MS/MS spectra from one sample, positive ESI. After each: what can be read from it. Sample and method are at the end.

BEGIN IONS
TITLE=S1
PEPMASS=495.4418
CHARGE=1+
433.4034 100 C29H53O2+ (loss of C2H6O2)
417.3727 98 C28H49O2+ (loss of C3H10O2)
81.0702 58 C6H9+
95.0857 51 C7H11+
459.4197 50 C31H55O2+ (loss of 2 H2O)
109.1015 42 C8H13+
93.0699 31 C7H9+
81.0338 29 C5H5O+
121.1009 29 C9H13+
135.1170 25 C10H15+
END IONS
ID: Ion formula C31H59O4+; adduct and structure open. Retention time: 542 s.

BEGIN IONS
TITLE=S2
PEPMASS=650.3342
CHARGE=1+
545.2551 100 C34H33N4O3+
605.2764 85 C36H37N4O5+ (loss of C2H7N)
573.2498 37 C35H33N4O4+ (loss of C3H11NO)
650.3326 9 C38H44N5O5+ precursor
485.2352 8
490.2624 4
517.2592 4 C33H33N4O2+
END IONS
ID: C38H44N5O5+; most likely C38H43N5O5 as [M+H]+. No structure assigned. Likely class: Tetrapyrroles and derivatives. Retention time: 543 s.

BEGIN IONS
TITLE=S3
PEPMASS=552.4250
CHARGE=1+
119.0857 100 C9H11+
121.1010 69 C9H13+
145.1013 67 C11H13+
107.0855 64 C8H11+
133.1015 60 C10H13+
109.1016 52 C8H13+
95.0856 48 C7H11+
105.0700 48 C8H9+
135.1167 48 C10H15+
93.0700 43 C7H9+
END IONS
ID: Precursor ion composition C32H58NO6+; no structure assigned. Retention time: 543 s.

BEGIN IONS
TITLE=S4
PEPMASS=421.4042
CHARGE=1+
95.0857 100 C7H11+
81.0701 80 C6H9+
109.1013 64 C8H13+
97.1013 41 C7H13+
83.0858 39 C6H11+
123.1170 34 C9H15+
135.1169 28 C10H15+
403.3945 20 C28H51O+ (loss of H2O)
121.1013 19 C9H13+
149.1327 18 C11H17+
END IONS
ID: Ion formula C28H53O2+; adduct and structure open. Retention time: 544 s.

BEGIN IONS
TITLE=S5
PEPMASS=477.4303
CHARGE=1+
417.3730 100 C28H49O2+ (loss of C3H8O)
81.0337 38 C5H5O+
95.0856 32 C7H11+
81.0701 28 C6H9+
399.3625 22 C28H47O+ (loss of C3H10O2)
109.1013 17 C8H13+
119.0857 14 C9H11+
121.1013 14 C9H13+
415.3938 13 C29H51O+ (loss of C2H6O2)
133.1013 13 C10H13+
END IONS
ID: C31H57O3+; most likely C31H56O3 as [M+H]+. No structure assigned. Retention time: 544 s.

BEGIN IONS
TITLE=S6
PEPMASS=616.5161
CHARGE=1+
294.2433 100 C18H32NO2+
580.4941 61 C35H66NO5+ (loss of 2 H2O)
312.2538 56 C18H34NO3+
224.2375 47 C15H30N+
598.5073 42 C35H68NO6+ (loss of H2O)
276.2334 30 C18H30NO+
562.4858 21 C35H64NO4+ (loss of 3 H2O)
248.2380 18 C17H30N+
95.0857 16 C7H11+
84.0446 15 C4H6NO+
END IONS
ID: C35H70NO7+; most likely C35H69NO7 as [M+H]+. No structure assigned. Retention time: 561 s.

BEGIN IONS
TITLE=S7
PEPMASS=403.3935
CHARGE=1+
95.0857 100 C7H11+
403.3943 82 C28H51O+ precursor
81.0701 69 C6H9+
109.1013 59 C8H13+
123.1170 38 C9H15+
385.3836 37 C28H49+ (loss of H2O)
121.1014 31 C9H13+
109.0650 30 C7H9O+
135.1170 28 C10H15+
97.1014 27 C7H13+
END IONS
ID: Ion formula C28H51O+; adduct and structure open. Retention time: 562 s.

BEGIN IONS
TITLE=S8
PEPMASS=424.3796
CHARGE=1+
198.1490 100 C11H20NO2+
392.3528 79 C25H46NO2+ (loss of CH4O)
424.3788 79 C26H50NO3+ precursor
83.0857 72 C6H11+
379.3769 62
97.1013 35 C7H13+
111.1170 34 C8H15+
125.1326 14 C9H17+
124.0758 13 C7H10NO+
85.1013 8 C6H13+
END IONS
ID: Ion formula C26H50NO3+; adduct and structure open. Retention time: 572 s.

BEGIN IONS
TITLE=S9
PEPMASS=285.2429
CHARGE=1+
285.2428 100 C17H33O3+ precursor
95.0856 25 C7H11+
85.1013 18 C6H13+
109.1015 13 C8H13+
81.0701 12 C6H9+
229.2168 8 C14H29O2+ (loss of C3H4O)
83.0860 6 C6H11+
111.1171 5 C8H15+
89.0599 5
123.1173 5 C9H15+
END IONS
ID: Ion formula C17H33O3+; adduct and structure open. Retention time: 578 s.

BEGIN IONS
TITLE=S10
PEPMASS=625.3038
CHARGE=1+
625.3022 100 C36H41N4O6+ precursor
551.2664 56 C33H35N4O4+ (loss of C3H6O2)
578.2526 30
463.2130 28
593.2802 22
491.2092 17 C30H27N4O3+
475.2122 15
490.2366 12
538.3285 7
477.2273 6
END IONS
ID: C36H41N4O6+; most likely C36H40N4O6 as [M+H]+. No structure assigned. Likely class: Tetrapyrroles and derivatives. Retention time: 581 s.
Ranked candidates for C36H40N4O6 [M+H]+: CCC1c2cc3[nH]c4c(c3C)C(=O)C(C(=O)OC)c4c3nc(cc4[nH]c(cc(n2)C1C)c(C(C)=O)c4C)C(C)C3CCC(=O)OC: 27%; COC(=O)CCc1c2[nH]c(c1C)C=c1[nH]c(c(C)c1C(C)=O)=Cc1[nH]c(c(C)c1C(C)=O)C=c1[nH]c(c(CCC(=O)OC)c1C)=C2: 14%; COC(=O)CCC1=C(C)c2cc3[nH]c(cc3C)cc3[nH]c(cc4nc(cc1n2)C(CCC(=O)OC)=C4C)c(CCC(=O)OC)c3C: 11%; other: 48%

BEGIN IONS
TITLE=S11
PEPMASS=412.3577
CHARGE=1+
412.3579 100 C28H46NO+ precursor
105.0701 20 C8H9+
384.3633 14 C27H46N+ (loss of CO)
202.1228 7 C13H16NO+
91.8637 6
173.1796 4
148.0766 4 C9H10NO+
113.0891 3
END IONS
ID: Ion formula C28H46NO+; adduct and structure open. Retention time: 588 s.

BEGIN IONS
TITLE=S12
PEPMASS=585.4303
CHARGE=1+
109.1013 100 C8H13+
205.1591 43 C14H21O+
221.1539 10 C14H21O2+
127.1118 10 C8H15O+
157.1013 8 C12H13+
135.0806 8 C9H11O+
119.0857 8 C9H11+
145.1013 8 C11H13+
121.1013 7 C9H13+
95.0856 6 C7H11+
END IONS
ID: Ion formula C40H57O3+; adduct and structure open. Likely class: Prenol lipids. Retention time: 590 s.

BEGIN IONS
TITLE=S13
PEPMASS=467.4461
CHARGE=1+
95.0856 100 C7H11+
81.0701 98 C6H9+
109.1013 74 C8H13+
97.1014 45 C7H13+
83.0858 41 C6H11+
135.1169 35 C10H15+
431.4256 35 C30H55O+ (loss of 2 H2O)
123.1169 34 C9H15+
413.4129 30 C30H53+ (loss of 3 H2O)
149.1328 26 C11H17+
END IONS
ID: C30H59O3+; most likely C30H58O3 as [M+H]+. No structure assigned. Likely class: Fatty Acyls. Retention time: 603 s.

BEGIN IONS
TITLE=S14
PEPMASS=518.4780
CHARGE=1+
95.0857 100 C7H11+
81.0701 94 C6H9+
97.1013 86 C7H13+
109.1013 69 C8H13+
83.0857 54 C6H11+
111.1170 39 C8H15+
123.1169 37 C9H15+
421.4041 36 C28H53O2+ (loss of C2H11NO3)
137.1323 21 C10H17+
87.0441 20 C4H7O2+
END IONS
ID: C30H64NO5+; most likely C30H60O5 as [M+NH4]+. No structure assigned. Retention time: 605 s.

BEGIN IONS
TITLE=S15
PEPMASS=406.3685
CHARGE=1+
406.3681 100 C26H48NO2+ precursor
374.3419 32 C25H44NO+ (loss of CH4O)
180.1382 11 C11H18NO+
304.2637 4 C20H34NO+
122.0602 4 C7H8NO+
136.0757 4 C8H10NO+
110.0601 4 C6H8NO+
192.1382 3 C12H18NO+
318.2799 3 C21H36NO+ (loss of C5H12O)
124.0756 3 C7H10NO+
END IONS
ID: Best ion formula, uncertain: C26H48NO2+. Retention time: 613 s.
Ranked candidates for C26H47NO2 [M+H]+: methyl 3-icosyl-1H-pyrrole-2-carboxylate, CCCCCCCCCCCCCCCCCCCCc1cc[nH]c1C(=O)OC: 10%; CC(C)CCCC(C)C1CCC2C3CCC(=NO)C(C)(CCCO)C3CCC12C: 6%; COC1CCC(C2CCC(NC3CCC(C4CCC(OC)CC4)CC3)CC2)CC1: 4%; other: 80%

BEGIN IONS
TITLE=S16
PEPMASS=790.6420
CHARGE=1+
283.1753 100 C12H27O7+
431.4255 91 C30H55O+
89.0599 76
95.0858 69 C7H11+
81.0701 62 C6H9+
109.1012 58 C8H13+
413.4145 56 C30H53+
145.0860 44 C7H13O3+
177.1115 41
97.1012 40 C7H13+
END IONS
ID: C44H88NO10+; most likely C44H84O10 as [M+NH4]+. No structure assigned. Retention time: 647 s.

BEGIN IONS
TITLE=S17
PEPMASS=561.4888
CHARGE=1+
543.4774 100 C36H63O3+ (loss of H2O)
525.4662 41 C36H61O2+ (loss of 2 H2O)
81.0701 19 C6H9+
121.1014 18 C9H13+
109.1013 17 C8H13+
95.0857 17 C7H11+
515.4813 16 C35H63O2+ (loss of CH2O2)
83.0858 10 C6H11+
321.2428 10 C20H33O3+
93.0701 9 C7H9+
END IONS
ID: Ion formula C36H65O4+; adduct and structure open. Likely class: Fatty Acyls. Retention time: 648 s.

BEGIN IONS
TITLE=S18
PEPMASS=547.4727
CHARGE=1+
529.4619 100 C35H61O3+ (loss of H2O)
547.4796 15
81.0701 14 C6H9+
121.1014 11 C9H13+
95.0856 10 C7H11+
511.4503 9 C35H59O2+ (loss of 2 H2O)
109.1013 8 C8H13+
109.0649 8 C7H9O+
93.0699 7 C7H9+
97.1012 6 C7H13+
END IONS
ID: Ion formula C35H63O4+; adduct and structure open. Likely class: Fatty Acyls. Retention time: 662 s.

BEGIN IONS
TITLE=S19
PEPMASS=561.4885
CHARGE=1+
543.4771 100 C36H63O3+ (loss of H2O)
561.4865 17 C36H65O4+ precursor
81.0701 12 C6H9+
95.0856 11 C7H11+
525.4666 9 C36H61O2+ (loss of 2 H2O)
93.0699 6 C7H9+
121.1013 6 C9H13+
107.0857 5 C8H11+
109.1015 5 C8H13+
251.1645 5 C15H23O3+
END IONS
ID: Ion formula C36H65O4+; adduct and structure open. Likely class: Fatty Acyls. Retention time: 674 s.

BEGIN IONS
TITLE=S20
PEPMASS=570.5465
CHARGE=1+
552.5352 100 C35H70NO3+ (loss of H2O)
284.2952 41 C18H38NO+
266.2842 37 C18H36N+
95.0856 11 C7H11+
81.0701 11 C6H9+
286.2745 10 C17H36NO2+
109.1013 7 C8H13+
534.5271 5 C35H68NO2+ (loss of 2 H2O)
83.0858 5 C6H11+
97.1015 5 C7H13+
END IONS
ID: [M+H]+ of Cer 35:0;O3, C35H71NO4. Retention time: 686 s.

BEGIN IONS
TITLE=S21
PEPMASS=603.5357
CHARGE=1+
307.2268 100 C19H31O3+
289.2165 43 C19H29O2+
165.1277 24 C11H17O+
261.2216 14 C18H29O+
99.0804 14 C6H11O+
95.0856 8 C7H11+
181.1592 6 C12H21O+
177.1280 5 C12H17O+
119.0857 5 C9H11+
83.0856 5 C6H11+
END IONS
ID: Formula only (level 4): C39H70O4, [M+H]+. Retention time: 742 s.

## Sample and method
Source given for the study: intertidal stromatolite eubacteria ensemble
MS platform: Q Exactive
Preparation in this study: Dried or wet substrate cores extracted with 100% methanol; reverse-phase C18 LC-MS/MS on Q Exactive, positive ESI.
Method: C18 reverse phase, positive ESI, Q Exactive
Extract: methanol (100%)
Time: day 2
Core depth: bottom
Setting: Middle of pool
Material: stromatolite substrate core
Project: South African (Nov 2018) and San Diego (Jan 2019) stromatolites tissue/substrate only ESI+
